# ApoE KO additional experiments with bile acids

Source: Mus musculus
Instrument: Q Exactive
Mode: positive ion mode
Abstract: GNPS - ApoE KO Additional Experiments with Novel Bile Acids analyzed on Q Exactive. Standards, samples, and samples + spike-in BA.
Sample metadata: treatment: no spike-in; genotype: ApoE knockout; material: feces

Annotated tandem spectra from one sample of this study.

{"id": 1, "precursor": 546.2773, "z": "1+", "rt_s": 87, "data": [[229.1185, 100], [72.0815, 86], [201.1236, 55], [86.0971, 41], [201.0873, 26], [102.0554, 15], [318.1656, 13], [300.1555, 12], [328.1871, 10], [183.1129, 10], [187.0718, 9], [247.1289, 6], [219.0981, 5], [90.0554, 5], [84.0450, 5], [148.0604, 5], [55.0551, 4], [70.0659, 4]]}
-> Ion C23H40N5O10+, likely [M+H]+ of C23H39N5O10; structure open.
Annotated peaks: 328.1871 C15H26N3O5+; 318.1656 C13H24N3O6+; 300.1555 C13H22N3O5+; 247.1289 C10H19N2O5+; 229.1185 C10H17N2O4+; 219.0981 C8H15N2O5+; 201.1236 C9H17N2O3+; 201.0873 C8H13N2O4+; 187.0718 C7H11N2O4+; 183.1129 C9H15N2O2+; 148.0604 C5H10NO4+; 102.0554 C4H8NO2+; 90.0554 C3H8NO2+; 86.0971 C5H12N+; 84.0450 C4H6NO+; 72.0815 C4H10N+; 55.0551 C4H7+

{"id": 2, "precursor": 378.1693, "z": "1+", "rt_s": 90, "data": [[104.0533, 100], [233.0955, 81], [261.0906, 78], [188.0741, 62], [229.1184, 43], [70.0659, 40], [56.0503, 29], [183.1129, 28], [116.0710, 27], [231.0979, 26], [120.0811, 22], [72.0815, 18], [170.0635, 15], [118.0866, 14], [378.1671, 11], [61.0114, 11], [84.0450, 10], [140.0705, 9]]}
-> Ion C15H28N3O6S+, likely [M+H]+ of C15H27N3O6S; structure open.
Possible structures for C15H27N3O6S [M+H]+ (probability): Met-Glu-Val, CSCCC(N)C(=O)NC(CCC(=O)O)C(=O)NC(C(=O)O)C(C)C: 0.11; Glu-Met-Val, CSCCC(NC(=O)C(N)CCC(=O)O)C(=O)NC(C(=O)O)C(C)C: 0.04; not listed: 0.85
Annotated peaks: 378.1671 C15H28N3O6S+ (precursor); 261.0906 C10H17N2O4S+; 233.0955 C9H17N2O3S+; 231.0979 C9H15N2O5+; 229.1184 C10H17N2O4+; 188.0741 C8H14NO2S+; 183.1129 C9H15N2O2+; 170.0635 C8H12NOS+; 140.0705 C7H10NO2+; 120.0811 C8H10N+; 118.0866 C5H12NO2+; 116.0710 C5H10NO2+; 104.0533 C4H10NS+; 84.0450 C4H6NO+; 72.0815 C4H10N+; 70.0659 C4H8N+; 61.0114 C2H5S+; 56.0503 C3H6N+

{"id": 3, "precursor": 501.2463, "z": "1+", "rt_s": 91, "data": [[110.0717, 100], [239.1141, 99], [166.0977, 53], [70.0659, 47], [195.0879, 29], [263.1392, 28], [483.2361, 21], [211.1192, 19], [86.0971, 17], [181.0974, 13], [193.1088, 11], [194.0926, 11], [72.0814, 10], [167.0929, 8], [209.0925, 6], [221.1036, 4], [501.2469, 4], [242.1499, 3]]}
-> Ion C24H33N6O6+, likely [M+H]+ of C24H32N6O6; structure open. Likely class: Polypeptides.
Possible structures for C24H32N6O6 [M+H]+ (probability): CC(O)C(NC(=O)C(N)Cc1cnc[nH]1)C(=O)N1CCCC1C(=O)NC(Cc1ccccc1)C(=O)O (in silico): 0.21; not listed: 0.79
Annotated peaks: 501.2469 C24H33N6O6+ (precursor); 483.2361 C24H31N6O5+ (loss of H2O); 263.1392 C14H19N2O3+; 239.1141 C10H15N4O3+; 221.1036 C10H13N4O2+; 211.1192 C9H15N4O2+; 209.0925 C10H13N2O3+; 195.0879 C8H11N4O2+; 194.0926 C9H12N3O2+; 193.1088 C9H13N4O+; 181.0974 C9H13N2O2+; 167.0929 C7H11N4O+; 166.0977 C8H12N3O+; 110.0717 C5H8N3+; 86.0971 C5H12N+; 72.0814 C4H10N+; 70.0659 C4H8N+

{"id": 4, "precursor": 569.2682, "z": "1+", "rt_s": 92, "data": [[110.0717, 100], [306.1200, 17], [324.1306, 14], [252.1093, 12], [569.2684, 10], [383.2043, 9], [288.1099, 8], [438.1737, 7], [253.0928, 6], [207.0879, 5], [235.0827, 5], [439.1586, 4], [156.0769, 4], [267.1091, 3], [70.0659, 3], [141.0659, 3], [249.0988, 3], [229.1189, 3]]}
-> Ion C23H37N8O9+, likely [M+H]+ of C23H36N8O9; structure open.
Possible structures for C23H36N8O9 [M+H]+ (probability): CC(C)CC(NC(=O)C(CC(N)=O)NC(=O)C(Cc1cnc[nH]1)NC(=O)C(CCC(=O)O)NC(=O)CN)C(=O)O (in silico): 0.09; CCC(C)C(NC(=O)C(CC(N)=O)NC(=O)C(Cc1cnc[nH]1)NC(=O)C(CCC(=O)O)NC(=O)CN)C(=O)O (in silico): 0.03; not listed: 0.88
Annotated peaks: 569.2684 C23H37N8O9+ (precursor); 439.1586 C17H23N6O8+; 438.1737 C17H24N7O7+; 288.1099 C13H14N5O3+; 252.1093 C10H14N5O3+; 235.0827 C10H11N4O3+; 207.0879 C9H11N4O2+; 110.0717 C5H8N3+

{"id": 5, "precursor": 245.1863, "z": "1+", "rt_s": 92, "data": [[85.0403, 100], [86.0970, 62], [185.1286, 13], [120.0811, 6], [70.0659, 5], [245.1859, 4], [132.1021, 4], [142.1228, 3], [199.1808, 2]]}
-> Ion C12H25N2O3+, likely [M+H]+ of C12H24N2O3; structure open. Likely class: Carboxylic acids and derivatives.
Possible structures for C12H24N2O3 [M+H]+ (probability): H-Leu-Ile-OH, CCC(C)C(NC(=O)C(N)CC(C)C)C(=O)O: 0.08; Leucylleucine, CC(C)CC(N)C(=O)NC(CC(C)C)C(=O)O: 0.05; not listed: 0.87
Annotated peaks: 245.1859 C12H25N2O3+ (precursor); 185.1286 C9H17N2O2+ (loss of C3H8O); 120.0811 C8H10N+; 86.0970 C5H12N+; 85.0403 C3H5N2O+; 70.0659 C4H8N+

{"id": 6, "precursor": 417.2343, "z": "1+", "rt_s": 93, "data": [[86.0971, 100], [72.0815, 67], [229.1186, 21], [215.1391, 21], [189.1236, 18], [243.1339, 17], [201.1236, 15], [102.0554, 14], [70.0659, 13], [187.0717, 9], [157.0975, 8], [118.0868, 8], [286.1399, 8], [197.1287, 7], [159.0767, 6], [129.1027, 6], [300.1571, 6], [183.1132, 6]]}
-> Ion C18H33N4O7+, likely [M+H]+ of C18H32N4O7; structure open.
Annotated peaks: 286.1399 C12H20N3O5+; 243.1339 C11H19N2O4+; 229.1186 C10H17N2O4+; 215.1391 C10H19N2O3+; 201.1236 C9H17N2O3+; 197.1287 C10H17N2O2+; 189.1236 C8H17N2O3+; 187.0717 C7H11N2O4+; 183.1132 C9H15N2O2+; 159.0767 C6H11N2O3+; 157.0975 C7H13N2O2+; 129.1027 C6H13N2O+; 118.0868 C5H12NO2+; 102.0554 C4H8NO2+; 86.0971 C5H12N+; 72.0815 C4H10N+; 70.0659 C4H8N+

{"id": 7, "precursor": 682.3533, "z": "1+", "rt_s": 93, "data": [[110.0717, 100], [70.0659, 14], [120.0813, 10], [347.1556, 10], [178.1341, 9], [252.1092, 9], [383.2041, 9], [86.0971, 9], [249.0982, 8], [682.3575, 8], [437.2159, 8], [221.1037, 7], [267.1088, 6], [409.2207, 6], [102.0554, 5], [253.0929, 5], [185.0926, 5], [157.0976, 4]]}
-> Ion C29H48N9O10+, likely [M+H]+ of C29H47N9O10; structure open. Likely class: Polypeptides.
Annotated peaks: 682.3575 C29H48N9O10+ (precursor); 437.2159 C19H29N6O6+; 409.2207 C18H29N6O5+; 221.1037 C10H13N4O2+; 185.0926 C8H13N2O3+; 178.1341 C10H16N3+; 157.0976 C7H13N2O2+; 120.0813 C8H10N+; 110.0717 C5H8N3+; 102.0554 C4H8NO2+; 86.0971 C5H12N+; 70.0659 C4H8N+

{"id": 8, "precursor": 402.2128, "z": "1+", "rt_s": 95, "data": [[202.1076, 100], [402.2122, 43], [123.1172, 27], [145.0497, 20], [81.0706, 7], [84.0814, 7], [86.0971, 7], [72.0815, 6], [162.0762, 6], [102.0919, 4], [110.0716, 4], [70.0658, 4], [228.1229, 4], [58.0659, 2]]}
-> Ion C19H32NO8+, likely [M+H]+ of C19H31NO8; structure open. Likely class: Carboxylic acids and derivatives.
Possible structures for C19H31NO8 [M+H]+ (probability): CC1(C)CC(OC(=O)CCC(=O)O)CC(C)(C)N1CCOC(=O)CCC(=O)O (in silico): 0.22; not listed: 0.78
Annotated peaks: 402.2122 C19H32NO8+ (precursor); 202.1076 C9H16NO4+; 162.0762 C6H12NO4+; 145.0497 C6H9O4+; 123.1172 C9H15+; 102.0919 C5H12NO+; 86.0971 C5H12N+; 84.0814 C5H10N+; 81.0706 C6H9+; 72.0815 C4H10N+
